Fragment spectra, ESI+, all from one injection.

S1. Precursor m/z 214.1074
(74.0242,21) C2H4NO2+; (80.0500,32) C5H6N+; (81.0704,7) C6H9+; (88.0398,6) C3H6NO2+; (95.0859,21) C7H11+; (112.0396,7) C5H6NO2+; (122.0966,72) C8H12N+; (123.0806,10) C8H11O+; (126.0551,22) C6H8NO2+; (150.0913,25) C9H12NO+; (154.0862,12) C8H12NO2+ from *C1C(C(=C)C)CNC1C(=O)O; (168.1019,100) C9H14NO2+; (196.0967,11) C10H14NO3+; (214.1072,66) C10H16NO4+ (precursor)
Annotation: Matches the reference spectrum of kainic acid. Formula C10H15NO4, ion [M+H]+, structure C=C(C)C1CNC(C(=O)O)C1CC(=O)O. (Organic acids and derivatives / Carboxylic acids and derivatives). Retention 73 s.

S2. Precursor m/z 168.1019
(80.0500,56) C5H6N+; (80.9456,9); (93.0703,16) C7H9+; (108.0811,14) C7H10N+; (109.0887,6); (116.9664,31); (122.0966,100) C8H12N+; (126.0551,18) C6H8NO2+; (139.0755,4); (139.9821,29); (144.9609,10); (150.0914,20) C9H12NO+; (154.9693,6); (168.1018,53) C9H14NO2+ (precursor)
Annotation: The ion is C9H14NO2+. Possibly formed in the source. (p = 0.99). Retention 76 s.

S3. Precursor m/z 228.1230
(57.0703,8) C4H9+; (60.0450,10) C2H6NO+; (62.0502,7); (88.0393,6) C3H6NO2+; (92.0900,7); (93.0704,5) C7H9+; (94.0656,14) C6H8N+; (95.0857,8) C7H11+; (126.0553,16) C6H8NO2+; (136.1106,9); (140.0711,6) C7H10NO2+; (141.9580,6); (182.1178,100) C10H16NO2+; (228.1230,74) C11H18NO4+ (precursor)
Annotation: Ion C11H18NO4+, likely [M+H]+ of C11H17NO4; structure open. Likely class: Carboxylic acids and derivatives. (p = 0.93). Retention 77 s.

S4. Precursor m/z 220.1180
(69.0704,6) C5H9+; (72.0451,13) C3H6NO+; (85.0651,10) C5H9O+; (90.0554,100) C3H8NO2+; (95.0493,5) C6H7O+; (98.0238,12) C4H4NO2+; (103.0754,7) C5H11O2+ from *C(O)C(C)(C)CO; (116.0345,12) C4H6NO3+ from *C(=O)NCCC(=O)O; (124.0760,14) C7H10NO+; (142.0854,6); (184.0969,17) C9H14NO3+; (196.9402,14); (202.1071,29) C9H16NO4+; (220.1174,18) C9H18NO5+ (precursor)
Annotation: [M+H]+, C9H17NO5, CC(C)(CO)C(O)C(=O)NCCC(=O)O, pantothenic acid [level 2]. (Organic oxygen compounds > Organooxygen compounds). Retention 86 s.

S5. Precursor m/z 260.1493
(118.8569,5); (118.9267,5); (140.0715,6) C7H10NO2+; (154.1224,9) C9H16NO+; (194.9440,12); (196.1337,26) C11H18NO2+; (213.9837,5); (214.1439,100) C11H20NO3+; (260.1506,5) C12H22NO5+ (precursor)
Annotation: Ion C12H22NO5+, likely [M+H]+ of C12H21NO5; structure open. (p = 0.94). Retention 92 s.

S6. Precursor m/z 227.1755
(55.0549,8) C4H7+; (83.0858,5) C6H11+; (86.0970,8) C5H12N+; (100.1126,100) C6H14N+; (112.9651,3); (137.8843,4); (160.0087,3); (203.9401,5); (209.1650,17) C12H21N2O+; (221.9050,4); (227.1763,20) C12H23N2O2+ (precursor)
Annotation: The ion is C12H23N2O2+. (p = 0.99). Retention 134 s.

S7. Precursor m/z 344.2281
(80.9779,6); (89.0602,100) C4H9O2+ from *CCOCCO; (133.0861,39) C6H13O3+ from *CCOCCOCCO; (177.1118,11) C8H17O4+ from *CCOCCOCCOCCO; (218.2048,11); (218.2293,14); (303.3380,10)
Annotation: C14H30O8, seen as [M+NH4]+; assigned to heptaethylene glycol, OCCOCCOCCOCCOCCOCCOCCO. Likely class: Organooxygen compounds. (p = 0.91). Retention 147 s.
Structure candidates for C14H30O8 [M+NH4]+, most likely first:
- 0.91 heptaethylene glycol, OCCOCCOCCOCCOCCOCCOCCO
- 0.09 other

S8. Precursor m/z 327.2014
(89.0603,100) C4H9O2+ from *CCOCCO; (133.0862,27) C6H13O3+ from *CCOCCOCCO; (218.2200,16); (303.3280,6)
Annotation: C14H30O8, seen as [M+H]+; assigned to heptaethylene glycol, OCCOCCOCCOCCOCCOCCOCCO. Likely class: Organooxygen compounds. (p = 0.97). Retention 148 s.
Structure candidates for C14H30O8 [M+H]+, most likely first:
- 0.97 heptaethylene glycol, OCCOCCOCCOCCOCCOCCOCCO
- 0.03 other

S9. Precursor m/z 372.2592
(74.0971,6); (89.0602,100) C4H9O2+; (133.0862,54) C6H13O3+; (177.1121,12) C8H17O4+; (193.9379,5); (254.7476,6); (327.2027,13) C14H31O8+
Annotation: Ion C16H38NO8+, likely [M+NH4]+ of C16H34O8; structure open. (p = 0.97). Retention 151 s.
Structure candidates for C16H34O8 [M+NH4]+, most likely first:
- 0.30 CCOCCOCCOCCOCCOCCOCCOCCO
- 0.70 other

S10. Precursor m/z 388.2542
(59.0178,2); (87.0444,3); (89.0602,100) C4H9O2+ from *CCOCCO; (99.9451,3); (113.9663,2); (133.0860,43) C6H13O3+ from *CCOCCOCCO; (148.1184,3); (177.1118,11) C8H17O4+ from *CCOCCOCCOCCO
Annotation: C16H34O9, seen as [M+NH4]+; assigned to Octaethylene glycol, OCCOCCOCCOCCOCCOCCOCCOCCO. Likely class: Organooxygen compounds. (p = 0.91). Retention 167 s.
Structure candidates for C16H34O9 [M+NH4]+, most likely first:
- 0.91 Octaethylene glycol, OCCOCCOCCOCCOCCOCCOCCOCCO
- 0.09 other

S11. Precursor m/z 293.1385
(74.0970,10); (107.0860,40) C8H11+; (109.1015,10) C8H13+; (125.0964,11) C8H13O+; (135.0807,36) C9H11O+; (153.0909,100) C9H13O2+; (156.0550,7); (159.1172,12) C12H15+; (200.2363,6); (233.1163,7); (293.1375,14) C16H21O5+ (precursor)
Annotation: Ion C16H21O5+, likely [M+H]+ of C16H20O5; structure open. (p = 0.90). Retention 331 s.

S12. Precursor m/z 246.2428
(57.0706,3) C4H9+; (60.9792,1); (70.0657,6); (71.0860,2) C5H11+; (74.0482,1); (85.1019,2) C6H13+; (88.0762,13); (96.9848,1); (102.0916,2); (106.0866,8); (130.1663,1); (224.8028,1); (228.2322,11) C14H30NO+; (246.2427,100) C14H32NO2+ (precursor)
Annotation: The ion is C14H32NO2+. (p = 1.00). Retention 341 s.

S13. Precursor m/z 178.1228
(79.0546,2); (88.0221,8); (103.0544,2); (105.0702,33) C8H9+; (107.0856,2); (109.9830,1); (119.0855,5) C9H11+; (133.0649,56) C9H9O+; (135.0805,24) C9H11O+; (151.0754,15); (160.0858,2); (160.0998,1); (163.8778,1); (178.1227,100) C11H16NO+ (precursor)
Annotation: The ion is C11H16NO+. (p = 0.99). Retention 343 s.

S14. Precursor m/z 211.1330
(71.0498,16) C4H7O+; (95.0858,7) C7H11+; (111.0443,18) C6H7O2+; (113.0600,6) C6H9O2+; (123.0806,100) C8H11O+; (125.0961,15) C8H13O+; (127.0758,4) C7H11O2+; (141.0910,4) C8H13O2+; (151.1118,15) C10H15O+; (153.0910,78) C9H13O2+; (165.1272,9) C11H17O+; (193.1223,9) C12H17O2+; (193.1580,6); (211.1329,84) C12H19O3+ (precursor)
Annotation: The ion is C12H19O3+. (p = 1.00). Retention 372 s.

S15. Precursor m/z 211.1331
(71.0498,11) C4H7O+; (95.0852,6) C7H11+; (107.0855,7) C8H11+; (111.0443,15) C6H7O2+; (111.0811,7) C7H11O+; (123.0806,100) C8H11O+; (125.0964,12) C8H13O+; (127.0750,9) C7H11O2+; (141.0912,7) C8H13O2+; (151.1119,16) C10H15O+; (153.0911,69) C9H13O2+; (193.1222,11) C12H17O2+; (193.1581,6); (211.1324,74) C12H19O3+ (precursor)
Annotation: The ion is C12H19O3+. (p = 1.00). Retention 394 s.

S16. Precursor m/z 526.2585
(60.9422,5); (76.0221,15) C2H6NS+; (162.0221,7) C5H8NO3S+; (179.0484,22) C5H11N2O3S+; (201.1196,5); (203.1443,7) C14H19O+; (219.1743,100) C15H23O+; (308.0918,8) C10H18N3O6S+; (312.2357,5) C18H34NOS+
Annotation: Ion C25H40N3O7S+, likely [M+H]+ of C25H39N3O7S; structure open. Likely class: Carboxylic acids and derivatives. (p = 0.93). Retention 395 s.
Structure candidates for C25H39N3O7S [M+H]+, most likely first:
- 0.30 CC(C)(C)c1cc(CSCC(NC(=O)CCC(N)C(=O)O)C(=O)NCC(=O)O)cc(C(C)(C)C)c1O
- 0.70 other

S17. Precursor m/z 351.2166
(59.0493,6) C3H7O+; (95.0858,7) C7H11+; (107.0853,7) C8H11+; (111.0803,7) C7H11O+; (119.0857,10) C9H11+; (121.1014,6) C9H13+; (123.0810,6) C8H11O+; (133.1012,9) C10H13+; (169.2073,6); (179.1064,26) C11H15O2+; (245.1873,9); (287.2012,27) C19H27O2+; (333.2067,100) C20H29O4+; (351.2150,17) C20H31O5+ (precursor)
Annotation: Ion C20H31O5+, likely [M+H]+ of C20H30O5; structure open. (p = 0.94). Retention 401 s.

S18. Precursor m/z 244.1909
(69.0705,14) C5H9+; (81.0705,20) C6H9+; (83.0861,21) C6H11+; (93.0702,6) C7H9+; (95.0858,14) C7H11+; (97.1015,12) C7H13+; (107.0858,13) C8H11+; (121.1013,10) C9H13+; (163.1481,27) C12H19+; (173.1329,9) C13H17+; (180.1749,46) C12H22N+; (181.1591,10) C12H21O+; (198.1853,8) C12H24NO+; (226.1800,100) C13H24NO2+
Annotation: Ion C13H26NO3+, likely [M+H]+ of C13H25NO3; structure open. Likely class: Fatty Acyls. (p = 0.97). Retention 405 s.
Structure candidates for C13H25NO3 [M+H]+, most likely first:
- 0.21 13-amino-13-oxotridecanoic acid, NC(=O)CCCCCCCCCCCC(=O)O (in silico)
- 0.79 other

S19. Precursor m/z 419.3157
(55.0550,10) C4H7+; (57.0705,38) C4H9+; (71.0862,100) C5H11+; (85.1018,51) C6H13+; (101.0599,11) C5H9O2+; (111.0447,29) C6H7O2+; (121.8605,6); (129.0547,29) C6H9O3+; (147.0656,11) C6H11O4+; (149.0236,81) C8H5O3+; (201.1127,29) C10H17O4+; (218.0179,23); (303.3278,8)
Annotation: The ion is C26H43O4+. (p = 1.00). Retention 407 s.

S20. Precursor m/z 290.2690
(56.0501,12) C3H6N+; (57.0703,8) C4H9+; (58.0657,8) C3H8N+; (71.0860,6) C5H11+; (74.0607,15) C3H8NO+; (85.1018,4) C6H13+; (88.0761,21) C4H10NO+; (95.0517,3); (118.0865,9) C5H12NO2+; (122.0814,12) C4H12NO3+; (147.1633,3); (242.2479,66) C15H32NO+; (272.2604,5); (290.2688,100) C16H36NO3+ (precursor)
Annotation: The ion is C16H36NO3+. (p = 0.99). Retention 425 s.

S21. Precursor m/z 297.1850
(93.0704,11) C7H9+; (107.0861,7) C8H11+; (131.0857,12) C10H11+; (145.1011,90) C11H13+; (157.1011,9) C12H13+; (169.1006,8); (183.1173,6) C14H15+; (195.1170,34) C15H15+; (209.1322,16) C16H17+; (236.1562,33) C18H20+•; (237.1637,7) C18H21+; (251.1802,37) C19H23+; (282.1617,32) C19H22O2+•; (297.1844,100) C20H25O2+ (precursor)
Annotation: The ion is C20H25O2+. Likely class: Prenol lipids. (p = 1.00). Retention 436 s.

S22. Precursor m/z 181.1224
(55.0549,21) C4H7+; (57.0706,11) C4H9+; (83.0496,11) C5H7O+; (93.0704,18) C7H9+; (95.0860,12) C7H11+; (107.0858,31) C8H11+; (111.0444,100) C6H7O2+; (116.9725,11); (125.0599,30) C7H9O2+; (135.0805,22) C9H11O+; (135.1168,23) C10H15+; (145.1014,17) C11H13+; (163.1114,16) C11H15O+; (181.1222,25) C11H17O2+ (precursor)
Annotation: Ion C11H17O2+, likely [M+H]+ of C11H16O2; structure open. (p = 0.85). Retention 438 s.

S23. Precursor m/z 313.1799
(71.0863,4); (95.0860,4); (117.8906,3); (145.0650,7) C10H9O+; (157.1012,6) C12H13+; (159.0805,100) C11H11O+; (185.0962,42) C13H13O+; (197.0962,10) C14H13O+; (211.1118,7) C15H15O+; (252.1511,8); (267.1740,10); (313.1796,81) C20H25O3+ (precursor)
Annotation: The ion is C20H25O3+. (p = 1.00). Retention 444 s.

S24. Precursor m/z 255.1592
(57.0706,19) C4H9+; (95.0859,6) C7H11+; (107.0858,6) C8H11+; (109.1013,24) C8H13+; (111.0804,6) C7H11O+; (125.0963,8) C8H13O+; (135.0802,6) C9H11O+; (137.0959,11) C9H13O+; (139.0754,20) C8H11O2+; (149.1329,16) C11H17+; (151.1481,17) C11H19+; (167.1431,14) C11H19O+; (191.1427,8) C13H19O+; (195.1381,100) C12H19O2+
Annotation: Ion C14H23O4+, likely [M+H]+ of C14H22O4; structure open. (p = 0.91). Retention 463 s.

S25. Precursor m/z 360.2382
(74.0970,100) C4H12N+; (138.9158,5); (232.0600,6); (282.7048,7)
Annotation: The ion is C18H34NO6+. (p = 0.92). Retention 472 s.

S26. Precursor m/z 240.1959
(67.0550,34) C5H7+; (69.0706,13) C5H9+; (79.0550,13) C6H7+; (81.0704,59) C6H9+; (83.0862,13) C6H11+; (93.0704,14) C7H9+; (95.0860,100) C7H11+; (97.1019,8) C7H13+; (107.0860,15) C8H11+; (109.1014,26) C8H13+; (121.1015,28) C9H13+; (135.1172,12) C10H15+; (187.1485,14) C14H19+; (223.1702,12) C14H23O2+
Annotation: The ion is C14H26NO2+. (p = 0.99). Retention 472 s.

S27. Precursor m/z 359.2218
(72.0942,4); (107.0861,30) C8H11+; (165.1274,15) C11H17O+; (193.0861,100) C11H13O3+; (217.1223,5) C14H17O2+; (283.1693,7) C19H23O2+; (340.8943,3); (341.2111,5) C22H29O3+; (359.2220,11) C22H31O4+ (precursor)
Annotation: The ion is C22H31O4+. (p = 1.00). Retention 475 s.

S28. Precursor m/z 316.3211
(53.0441,4); (57.0706,16) C4H9+; (70.0657,8); (71.0862,11) C5H11+; (88.0761,25); (106.0866,49); (224.2859,6); (316.3211,100) C19H42NO2+ (precursor)
Annotation: The ion is C19H42NO2+. (p = 1.00). Retention 510 s.

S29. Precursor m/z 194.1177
(50.0576,3); (58.0658,31) C3H8N+; (81.0438,4); (109.9294,4); (126.1115,4); (131.8434,4); (131.8566,4); (135.0441,82) C8H7O2+; (141.9702,12); (147.1552,4); (170.9727,10); (194.1176,100) C11H16NO2+ (precursor)
Annotation: The ion is C11H16NO2+. This ion alone may not settle the call. (p = 0.91). Retention 515 s.

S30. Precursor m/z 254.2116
(67.0550,50) C5H7+; (69.0703,18) C5H9+; (79.0546,14) C6H7+; (81.0704,54) C6H9+; (83.0862,14) C6H11+; (90.9770,14); (93.0703,16) C7H9+; (95.0860,100) C7H11+; (97.1012,13) C7H13+; (109.1015,56) C8H13+; (121.1013,29) C9H13+; (123.1167,13) C9H15+; (135.1164,23) C10H15+; (219.1740,16) C15H23O+
Annotation: The ion is C15H28NO2+. (p = 1.00). Retention 521 s.

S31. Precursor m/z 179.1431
(55.9349,6); (67.0549,27) C5H7+; (81.0702,12) C6H9+; (95.0496,100) C6H7O+; (95.0860,12) C7H11+; (105.0702,8) C8H9+; (109.0649,17) C7H9O+; (123.0808,26) C8H11O+; (128.9515,8); (133.1008,7) C10H13+; (146.9610,7); (155.9747,13); (161.0966,8); (179.1431,69) C12H19O+ (precursor)
Annotation: The ion is C12H19O+. (p = 1.00). Retention 530 s.
Structure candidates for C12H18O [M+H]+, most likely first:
- 0.07 CCCCCCCC1=CC=CC1=O (in silico)
- 0.03 3a,7,7-trimethyl-4,5,6,7a-tetrahydroinden-1-one, CC1(C)CCCC2(C)C=CC(=O)C12
- 0.90 other

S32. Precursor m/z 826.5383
(60.0814,3); (86.0969,20) C5H12N+; (124.9361,1); (125.0001,11) C2H6O4P+; (184.0733,100) C5H15NO4P+; (261.7567,1); (303.3064,2); (303.3404,3); (311.9217,1); (434.8095,1); (613.6719,1)
Annotation: Lipid: PC 40:10 (C48H76NO8P, [M+H]+). Only the total of carbons and double bonds is known. Retention 538 s.

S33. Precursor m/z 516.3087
(50.9815,2); (60.0814,10) C3H10N+; (74.0971,4) C4H12N+; (86.0968,31) C5H12N+; (104.1073,77) C5H14NO+; (105.1032,3); (125.0001,11) C2H6O4P+; (154.8271,3); (184.0734,100) C5H15NO4P+; (498.2963,3)
Annotation: [M+H]+ of LPC 18:4, C26H46NO7P (rule-based lipid annotation). Retention 539 s.

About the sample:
Species: Palmaria palmata
MS platform: Q Exactive HF
Preparation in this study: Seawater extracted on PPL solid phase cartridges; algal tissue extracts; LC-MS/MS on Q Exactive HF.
Sample metadata: material: algal tissue extract; setting: kelp forest site 2
Data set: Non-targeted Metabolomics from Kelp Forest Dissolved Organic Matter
